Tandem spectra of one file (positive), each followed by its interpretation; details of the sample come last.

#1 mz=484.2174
449.181:100[C23H29O9+ (H2O + NH3 lost)] 431.164:59 371.149:56[C21H23O6+] 389.161:52[C21H25O7+ (C2H9NO3 lost)] 417.155:51[C22H25O8+ (CH9NO2 lost)] 403.177:43 435.169:43 421.192:35 325.144:34[C20H21O4+] 399.140:34 343.155:31[C20H23O5+] 467.195:31 385.165:30[C22H25O6+ (CH9NO4 lost)] 329.139:29 311.128:29 283.133:28 357.133:26[C20H21O6+] 339.122:26[C20H19O5+] 357.170:25[C21H25O5+] 297.113:24 269.117:24 413.154:24 353.138:24[C21H21O5+] 407.176:23 241.122:23[C16H17O2+] 301.144:23[C18H21O4+] 215.107:23[C14H15O2+] 297.149:22 375.143:22 339.160:21[C21H23O4+] 229.122:21[C15H17O2+] 343.117:20 267.140:20 213.092:20[C14H13O2+] 257.117:19[C16H17O3+] 311.165:19[C20H23O3+]
Result: C23H34NO10+; most likely C23H30O10 as [M+NH4]+. No structure assigned. (p = 0.95). Retention 6.1 min.

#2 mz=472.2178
437.181:100[C22H29O9+ (H2O + NH3 lost)] 405.156:95[C21H25O8+ (CH9NO2 lost)] 377.160:73[C20H25O7+ (C2H9NO3 lost)] 359.149:70[C20H23O6+] 419.167:66 423.167:65 299.128:63 345.133:62[C19H21O6+] 327.123:55[C19H19O5+] 391.178:55 387.142:53 317.139:46 257.118:44[C16H17O3+] 303.123:43 285.112:42 331.154:40[C19H23O5+] 363.143:40[C19H23O7+] 243.102:40[C15H15O3+] 271.133:39 109.065:38[C7H9O+] 373.166:38 313.144:38[C19H21O4+] 341.138:38[C20H21O5+] 331.117:35 229.122:34[C15H17O2+] 313.107:34 289.107:33 455.197:33 377.122:32 409.194:30 317.102:30 289.143:30[C17H21O4+] 281.118:30 373.125:29 215.107:29[C14H15O2+] 285.149:29
Result: Composition C22H34NO10+; not identified further. (p = 0.99). Retention 6.4 min.

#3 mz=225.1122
165.091:100[C10H13O2+ (C2H4O2 lost)] 225.112:58[C12H17O4+ precursor] 109.101:22[C8H13+] 137.096:22[C9H13O+ (C3H4O3 lost)] 123.080:17[C8H11O+] 193.086:10[C11H13O3+ (CH4O lost)] 167.107:6[C10H15O2+ (C2H2O2 lost)] 149.096:4 147.117:3 107.086:3 151.075:3 179.107:3 109.065:3 147.080:3 137.023:3 209.081:3 165.127:2 93.070:2 119.085:2 207.101:2 105.070:2 95.086:2 135.044:2 183.102:2
Result: C12H17O4+; most likely C12H16O4 as [M+H]+. No structure assigned. (p = 0.95). Retention 6.2 min.
Ranked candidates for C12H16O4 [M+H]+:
  COC(=O)C12CCC(C)(C(=O)C1=O)C2(C)C: 13%
  CC(=O)OC1CC2C(=O)C(=O)C1(C)C2(C)C: 13%
  methyl 5-methyl-2,6-dioxobicyclo[3.3.1]nonane-1-carboxylate, COC(=O)C12CCC(=O)C(C)(CCC1=O)C2: 12%
  C=C(C)C1(C(=O)OC)CCC(=O)C(C)C1=O: 9%
  not listed: 53%

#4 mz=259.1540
125.096:100[C8H13O+] 97.101:69[C7H13+] 259.154:40[C13H23O5+ precursor] 203.128:39[C10H19O4+ (C3H4O lost)] 189.112:32[C9H17O4+ (C4H6O lost)] 107.086:30[C8H11+] 135.080:20[C9H11O+] 171.102:20[C9H15O3+ (C4H8O2 lost)] 153.091:19[C9H13O2+] 83.086:16[C6H11+] 93.070:14[C7H9+] 79.054:11[C6H7+] 125.023:10[C6H5O3+] 121.065:9[C8H9O+] 111.080:9[C7H11O+] 81.070:9[C6H9+] 113.060:9[C6H9O2+] 181.086:8[C10H13O3+ (C3H10O2 lost)] 149.060:8 224.136:8 242.147:7 227.147:7 115.039:7[C5H7O3+] 167.070:6 157.122:6[C9H17O2+] 109.101:6[C8H13+] 97.065:6[C6H9O+] 114.063:5 185.117:5[C10H17O3+ (C3H6O2 lost)] 199.112:5 227.090:5 157.102:5[C12H13+] 112.084:4 139.075:4[C8H11O2+] 209.081:4 241.087:4
Result: Composition C13H23O5+; not identified further. (p = 1.00). Retention 6.3 min.

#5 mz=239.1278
125.096:100[C8H13O+] 137.096:88[C9H13O+] 85.029:82[C4H5O2+] 239.128:74[C13H19O4+ precursor] 221.117:69[C13H17O3+ (H2O lost)] 179.107:68[C11H15O2+ (C2H4O2 lost)] 107.086:47[C8H11+] 95.086:45[C7H11+] 161.096:44[C11H13O+ (C2H6O3 lost)] 97.065:37[C6H9O+] 163.075:36[C10H11O2+ (C3H8O2 lost)] 139.075:34[C8H11O2+] 197.117:30[C11H17O3+ (C2H2O lost)] 203.107:29[C13H15O2+ (2 H2O lost)] 121.065:24[C8H9O+] 153.091:23[C9H13O2+ (C4H6O2 lost)] 155.107:22[C9H15O2+ (C4H4O2 lost)] 181.086:17[C10H13O3+ (C3H6O lost)] 113.096:15[C7H13O+] 193.122:15[C12H17O2+ (CH2O2 lost)] 109.065:14[C7H9O+] 109.101:14[C8H13+] 111.044:13[C6H7O2+] 135.080:13[C9H11O+] 119.085:13[C9H11+] 133.101:12[C10H13+] 151.112:12[C10H15O+ (C3H4O3 lost)] 83.049:12[C5H7O+] 93.070:11[C7H9+] 175.112:10[C12H15O+ (CH2O2 + H2O lost)] 179.071:10[C10H11O3+ (C3H8O lost)] 111.080:8[C7H11O+] 147.080:7[C10H11O+ (C3H8O3 lost)] 123.080:7[C8H11O+] 165.091:6[C10H13O2+ (C3H6O2 lost)] 105.070:6[C8H9+]
Result: C13H19O4+; most likely C13H18O4 as [M+H]+. No structure assigned. (p = 0.96). Retention 6.3 min.

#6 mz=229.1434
111.080:100[C7H11O+] 171.102:89[C9H15O3+ (C3H6O lost)] 139.075:67[C8H11O2+ (C4H10O2 lost)] 155.107:65[C9H15O2+ (C3H6O2 lost)] 161.096:59[C11H13O+ (CH8O3 lost)] 137.096:33[C9H13O+ (C3H8O3 lost)] 119.086:33[C9H11+] 179.107:31[C11H15O2+ (CH6O2 lost)] 83.086:31[C6H11+] 133.101:29[C10H13+ (C2H8O4 lost)] 143.107:27[C8H15O2+ (C4H6O2 lost)] 93.070:26[C7H9+] 97.065:21[C6H9O+] 113.096:19[C7H13O+] 121.065:18[C8H9O+] 95.086:14[C7H11+] 153.091:11[C9H13O2+ (C3H8O2 lost)] 109.101:11[C8H13+] 151.112:7[C10H15O+ (C2H6O3 lost)] 143.086:7[C11H11+ (CH10O4 lost)] 107.086:4[C8H11+] 105.070:3 109.065:3 125.096:3 197.117:3 137.060:3 91.054:3 129.091:3 211.133:3 95.049:3 169.086:3 87.044:2 157.086:2 193.122:2 81.070:2
Result: C12H21O4+; most likely C12H20O4 as [M+H]+. No structure assigned. (p = 0.90). Retention 6.4 min.

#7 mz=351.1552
245.092:100[C13H13N2O3+] 351.153:46[C17H23N2O6+ precursor] 319.129:42[C16H19N2O5+ (CH4O lost)] 287.102:32[C15H15N2O4+ (C2H8O2 lost)] 291.134:23[C15H19N2O4+ (C2H4O2 lost)] 259.109:15 188.100:15 217.098:14[C12H13N2O2+] 241.097:13[C14H13N2O2+] 273.121:10[C12H19NO6+•] 187.097:9[C9H15O4+] 333.170:7 203.082:7[C11H11N2O2+] 270.076:6[C15H12NO4+ (C2H11NO2 lost)] 242.081:6[C14H12NO3+] 334.171:6 305.139:5 333.133:5 245.115:5 227.107:4[C15H15O2+] 227.082:4 315.159:4 244.099:4 109.065:4 111.044:4 226.086:4 233.092:4 231.100:4 255.138:4 171.117:4 185.096:3 107.086:3 287.165:3 164.071:3 199.112:3 157.101:3
Result: Composition C17H23N2O6+; not identified further. (p = 0.98). Retention 6.0 min.

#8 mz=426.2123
391.176:100[C21H27O7+ (H2O + NH3 lost)] 373.165:64[C21H25O6+ (2 H2O + NH3 lost)] 391.137:54 408.231:54 345.170:52[C20H25O5+ (CH7NO3 lost)] 409.148:49 409.187:47[C21H29O8+ (NH3 lost)] 313.143:41[C19H21O4+] 331.154:38[C19H23O5+ (C2H9NO3 lost)] 359.150:37[C20H23O6+ (CH9NO2 lost)] 327.159:35[C20H23O4+ (CH9NO4 lost)] 377.123:33 363.181:32[C20H27O6+ (CH5NO2 lost)] 363.144:32[C19H23O7+ (C2H9NO lost)] 331.117:32[C18H19O6+ (C3H13NO2 lost)] 285.149:30[C18H21O3+] 377.161:29 345.133:28[C19H21O6+ (C2H11NO2 lost)] 285.112:27 99.044:25[C5H7O2+] 359.111:25 317.139:24[C18H21O5+] 271.133:24 303.123:23 299.128:23[C18H19O4+] 349.128:23[C18H21O7+ (C3H11NO lost)] 299.164:22[C19H23O3+] 355.154:21[C21H23O5+ (H9NO3 lost)] 349.166:21[C19H25O6+ (C2H7NO2 lost)] 267.138:21[C18H19O2+] 271.097:21 313.107:20[C18H17O5+] 341.139:20[C20H21O5+ (CH11NO3 lost)] 243.138:20[C16H19O2+] 257.117:20 303.159:19[C18H23O4+]
Result: C21H32NO8+; most likely C21H28O8 as [M+NH4]+. No structure assigned. (p = 0.96). Retention 6.0 min.

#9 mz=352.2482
334.238:100[C20H32NO3+ (H2O lost)] 88.076:89[C4H10NO+] 352.248:60[C20H34NO4+ precursor] 335.148:30 219.174:20[C15H23O+] 317.138:20 289.144:16 106.086:13[C4H12NO2+] 271.133:12 291.195:11[C18H27O3+ (C2H7NO lost)] 335.186:9 317.175:8 189.103:7 187.096:7[C9H15O4+] 299.128:6 243.138:6 229.123:5 188.100:5 334.167:5 299.164:5 104.071:4[C4H10NO2+] 159.117:4[C12H15+] 320.113:4 185.133:4 292.118:4 105.070:4 320.150:4 257.118:4 157.101:4 171.117:3 119.085:3 275.127:3 271.169:3 111.044:3 173.096:3 107.085:3
Result: Composition C20H34NO4+; not identified further. (p = 0.96). Retention 6.0 min.

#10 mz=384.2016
349.165:100[C19H25O6+ (H2O + NH3 lost)] 331.154:80[C19H23O5+ (2 H2O + NH3 lost)] 303.159:79[C18H23O4+ (CH7NO3 lost)] 367.176:67[C19H27O7+ (NH3 lost)] 349.128:64 321.170:58[C18H25O5+ (CH5NO2 lost)] 367.137:49 289.143:41[C17H21O4+ (C2H9NO3 lost)] 321.133:39[C17H21O6+ (C2H9NO lost)] 289.107:36[C16H17O5+ (C3H13NO2 lost)] 243.138:35[C16H19O2+] 335.112:35 271.133:35[C17H19O3+] 285.148:32[C18H21O3+ (CH9NO4 lost)] 303.123:31[C17H19O5+ (C2H11NO2 lost)] 335.149:30[C18H23O6+ (CH7NO lost)] 229.122:29 317.139:29[C18H21O5+ (CH9NO2 lost)] 317.102:28 275.128:26[C16H19O4+] 307.117:24[C16H19O6+ (C3H11NO lost)] 257.154:24[C17H21O2+] 243.101:24 261.112:23 257.117:23[C16H17O3+] 215.107:22 203.107:22[C13H15O2+] 201.091:21[C13H13O2+] 307.154:20[C17H23O5+ (C2H7NO2 lost)] 331.117:19 157.101:19[C12H13+] 313.143:18[C19H21O4+ (H9NO3 lost)] 261.148:18[C16H21O3+] 217.122:18[C14H17O2+] 271.097:17[C16H15O4+] 229.087:17
Result: C19H30NO7+; most likely C19H26O7 as [M+NH4]+. No structure assigned. (p = 0.98). Retention 6.0 min.

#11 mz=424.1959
389.159:100[C21H25O7+ (H2O + NH3 lost)] 407.169:74 361.165:46[C20H25O6+ (CH5NO2 lost)] 343.154:42[C20H23O5+ (CH7NO3 lost)] 371.148:42[C21H23O6+ (2 H2O + NH3 lost)] 329.138:37[C19H21O5+ (C2H9NO3 lost)] 375.145:30[C20H23O7+ (CH7NO lost)] 389.198:28 283.133:27[C18H19O3+] 315.159:26[C19H23O4+] 357.133:25[C20H21O6+ (CH9NO2 lost)] 301.143:25[C18H21O4+] 311.128:25[C19H19O4+] 371.186:25 347.149:23[C19H23O6+ (C2H7NO2 lost)] 325.143:23[C20H21O4+ (CH9NO4 lost)] 297.148:21[C19H21O3+] 255.138:20[C17H19O2+] 424.199:18[C21H30NO8+ precursor] 343.191:18 269.117:17 241.123:15[C16H17O2+] 269.153:15[C18H21O2+] 287.128:14[C17H19O4+] 315.123:14[C18H19O5+] 325.180:13 227.108:13[C15H15O2+] 392.175:13 297.112:12[C18H17O4+] 229.123:12[C15H17O2+] 353.175:12 311.164:12[C20H23O3+] 237.129:12 173.096:12[C12H13O+] 157.101:12[C12H13+] 225.128:12[C16H17O+]
Result: C21H30NO8+; most likely C21H26O8 as [M+NH4]+. No structure assigned. (p = 0.95). Retention 6.1 min.

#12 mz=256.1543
239.128:100[C13H19O4+ (NH3 lost)] 221.117:49[C13H17O3+ (H2O + NH3 lost)] 139.075:45[C8H11O2+] 137.096:39[C9H13O+] 125.096:39[C8H13O+] 179.107:29[C11H15O2+ (C2H7NO2 lost)] 85.029:22[C4H5O2+] 197.117:19[C11H17O3+ (C2H5NO lost)] 163.075:16[C10H11O2+ (C3H11NO2 lost)] 95.086:16[C7H11+] 161.096:16[C11H13O+ (C2H9NO3 lost)] 107.086:14[C8H11+] 203.107:13[C13H15O2+ (2 H2O + NH3 lost)] 97.065:13[C6H9O+] 155.107:12[C9H15O2+] 153.091:11[C9H13O2+] 121.065:10[C8H9O+] 181.086:9[C10H13O3+ (C3H9NO lost)] 193.122:7[C12H17O2+ (CH5NO2 lost)] 113.096:6[C7H13O+] 151.112:5[C10H15O+] 109.065:5[C7H9O+] 175.112:4[C12H15O+ (CH7NO3 lost)] 109.101:4 93.070:4 111.044:4 111.081:4 133.101:4 135.080:4 83.049:3 119.086:3 211.133:2 196.133:2
Result: Composition C13H22NO4+; not identified further. (p = 1.00). Retention 6.1 min.

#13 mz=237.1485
237.149:100[C14H21O3+ precursor] 159.117:26[C12H15+ (C2H6O3 lost)] 181.086:14[C10H13O3+ (C4H8 lost)] 163.075:9[C10H11O2+ (C4H10O lost)] 177.127:9[C12H17O+ (C2H4O2 lost)] 219.138:8[C14H19O2+ (H2O lost)] 135.080:6[C9H11O+] 131.086:5[C10H11+] 137.060:5[C8H9O2+] 121.065:5[C8H9O+] 177.091:5[C11H13O2+ (C3H8O lost)] 109.065:4[C7H9O+] 93.070:3[C7H9+] 99.044:3[C5H7O2+] 139.075:3[C8H11O2+ (C6H10O lost)] 149.096:3[C10H13O+ (C4H8O2 lost)] 159.081:3[C11H11O+ (C3H10O2 lost)] 133.101:3[C10H13+] 173.133:3[C13H17+ (CH2O2 + H2O lost)] 117.070:3[C9H9+] 107.086:3[C8H11+] 119.086:3[C9H11+] 161.096:3[C11H13O+ (C3H8O2 lost)] 201.127:2[C14H17O+ (2 H2O lost)] 151.075:2[C9H11O2+ (C5H10O lost)] 144.093:2 121.101:2[C9H13+] 105.070:2[C8H9+] 91.054:2[C7H7+] 81.070:2[C6H9+] 83.049:2[C5H7O+] 191.107:2[C12H15O2+ (C2H6O lost)] 135.117:2[C10H15+] 219.104:2 191.143:2[C13H19O+ (CH2O2 lost)] 85.028:2[C4H5O2+]
Result: C14H21O3+; most likely C14H20O3 as [M+H]+. No structure assigned. (p = 0.90). Retention 6.0 min.

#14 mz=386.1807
351.144:100[C18H23O7+ (H2O + NH3 lost)] 291.123:66[C16H19O5+ (C2H9NO3 lost)] 337.128:62[C17H21O7+ (CH7NO lost)] 369.154:60[C18H25O8+ (NH3 lost)] 319.117:56[C17H19O6+ (CH9NO2 lost)] 323.149:52[C17H23O6+ (CH5NO2 lost)] 273.112:50[C16H17O4+] 305.138:48[C17H21O5+ (CH7NO3 lost)] 333.133:45[C18H21O6+ (2 H2O + NH3 lost)] 245.117:43[C15H17O3+] 231.102:37 351.181:37 117.055:37[C5H9O3+] 309.133:35[C16H21O6+ (C2H7NO2 lost)] 333.170:34 259.096:30[C15H15O4+] 203.107:28[C13H15O2+] 277.107:28[C15H17O5+] 263.128:28[C15H19O4+] 305.174:26 259.133:26[C16H19O3+] 277.143:25[C16H21O4+] 301.107:24[C17H17O5+ (CH11NO3 lost)] 217.122:24[C14H17O2+] 249.112:22[C14H17O4+] 287.128:22[C17H19O4+ (CH9NO4 lost)] 319.154:22 273.148:21[C17H21O3+] 231.138:21[C15H19O2+] 287.164:20 227.107:19[C15H15O2+] 213.091:19 217.087:19 301.143:19 189.091:18[C12H13O2+] 159.117:18[C12H15+]
Result: C18H28NO8+; most likely C18H24O8 as [M+NH4]+. No structure assigned. (p = 0.99). Retention 6.1 min.

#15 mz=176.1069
176.107:100[C11H14NO+ precursor] 117.070:54[C9H9+ (C2H5NO lost)] 91.054:20[C7H7+ (C4H7NO lost)] 84.045:10[C4H6NO+ (C7H8 lost)] 159.081:6[C11H11O+ (NH3 lost)] 131.086:6[C10H11+ (CH3NO lost)] 134.096:2 98.060:1 158.096:1 133.101:1
Result: C11H14NO+; most likely C11H13NO as [M+H]+. No structure assigned. (p = 0.93). Retention 6.1 min.
Ranked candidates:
  O=C1CCC(Cc2ccccc2)N1 as [M+H]+: 10%
  4-amino-5-phenylpentanoic acid, NC(CCC(=O)O)Cc1ccccc1 as [M+H-H2O]+: 3%
  not listed: 87%

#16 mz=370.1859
335.149:100[C18H23O6+ (H2O + NH3 lost)] 353.159:71[C18H25O7+ (NH3 lost)] 307.154:48[C17H23O5+ (CH5NO2 lost)] 317.138:45[C18H21O5+ (2 H2O + NH3 lost)] 289.143:43[C17H21O4+ (CH7NO3 lost)] 275.128:41[C16H19O4+ (C2H9NO3 lost)] 321.133:39[C17H21O6+ (CH7NO lost)] 275.164:35[C17H23O3+ (CH5NO4 lost)] 257.117:33[C16H17O3+] 303.122:33[C17H19O5+ (CH9NO2 lost)] 229.123:32[C15H17O2+] 293.138:29[C16H21O5+ (C2H7NO2 lost)] 175.112:26[C12H15O+] 335.186:25 215.107:22 231.174:21[C16H23O+] 247.133:21[C15H19O3+] 187.112:19[C13H15O+] 317.175:19 243.138:19[C16H19O2+] 233.117:19[C14H17O3+] 335.112:18 271.133:18[C17H19O3+ (CH9NO4 lost)] 353.122:18 261.148:17[C16H21O3+] 370.187:17[C18H28NO7+ precursor] 261.112:16[C15H17O4+] 243.102:15[C15H15O3+] 171.117:15[C13H15+] 275.092:15[C15H15O5+ (C3H13NO2 lost)] 307.118:15[C16H19O6+ (C2H9NO lost)] 321.096:15 201.091:14[C13H13O2+] 191.107:14[C12H15O2+] 201.127:14[C14H17O+] 203.106:14[C13H15O2+]
Result: C18H28NO7+; most likely C18H24O7 as [M+NH4]+. No structure assigned. (p = 0.95). Retention 6.2 min.

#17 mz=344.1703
172.097:100[C8H14NO3+] 140.071:21 127.075:16[C7H11O2+] 155.070:11[C8H11O3+] 309.133:10[C16H21O6+ (H2O + NH3 lost)] 130.086:10 95.049:9[C6H7O+] 295.118:9[C15H19O6+ (CH7NO lost)] 268.144:9 249.112:8[C14H17O4+ (C2H9NO3 lost)] 327.144:8[C16H23O7+ (NH3 lost)] 85.065:7[C5H9O+] 98.060:7 277.107:7[C15H17O5+ (CH9NO2 lost)] 281.138:6[C15H21O5+ (CH5NO2 lost)] 99.044:6[C5H7O2+] 267.123:5[C14H19O5+ (C2H7NO2 lost)] 309.170:5 231.102:4[C14H15O3+] 263.128:4[C15H19O4+ (CH7NO3 lost)] 217.086:4[C13H13O3+] 235.097:4[C13H15O4+] 141.055:4 189.091:4 221.117:4 203.106:3 291.159:3 207.102:3 291.123:3 277.143:3 175.075:3 161.096:3 189.127:3 119.085:2 312.136:2 131.070:2
Result: Composition C16H26NO7+; not identified further. (p = 0.95). Retention 6.3 min.

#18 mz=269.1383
251.128:100[C14H19O4+ (H2O lost)] 269.138:62[C14H21O5+ precursor] 213.076:40[C10H13O5+ (C4H8 lost)] 167.070:28[C9H11O3+] 223.133:23[C13H19O3+ (CH2O2 lost)] 195.065:23[C10H11O4+ (C4H10O lost)] 149.096:19[C10H13O+] 177.091:18[C11H13O2+ (C3H8O3 lost)] 205.122:13[C13H17O2+ (CH2O2 + H2O lost)] 195.101:11[C11H15O3+ (C3H6O2 lost)] 127.075:10[C7H11O2+] 149.060:9[C9H9O2+] 233.117:8[C14H17O3+ (2 H2O lost)] 135.044:8[C8H7O2+] 151.039:7[C8H7O3+] 197.081:7[C10H13O4+ (C4H8O lost)] 207.138:7[C13H19O2+ (CH2O3 lost)] 95.049:7[C6H7O+] 191.107:7[C12H15O2+ (C2H6O3 lost)] 135.080:6[C9H11O+] 219.102:5[C13H15O3+ (CH6O2 lost)] 97.065:5[C6H9O+] 185.081:5[C9H13O4+ (C5H8O lost)] 139.075:5[C8H11O2+] 109.065:5[C7H9O+] 93.070:4[C7H9+] 237.112:4[C13H17O4+ (CH4O lost)] 179.070:4[C10H11O3+ (C4H10O2 lost)] 209.117:4[C12H17O3+ (C2H4O2 lost)] 123.044:4 121.065:4 135.117:4 177.127:4 163.075:3 111.080:3 177.055:3
Result: Composition C14H21O5+; not identified further. (p = 1.00). Retention 6.1 min.

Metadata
Source given for the study: Ocean Environmental Samples
Acquired on: Q Exactive
Method: Q Exactive LC-MS
Study: 220420 PlumesBlooms EnvMetabOrbi
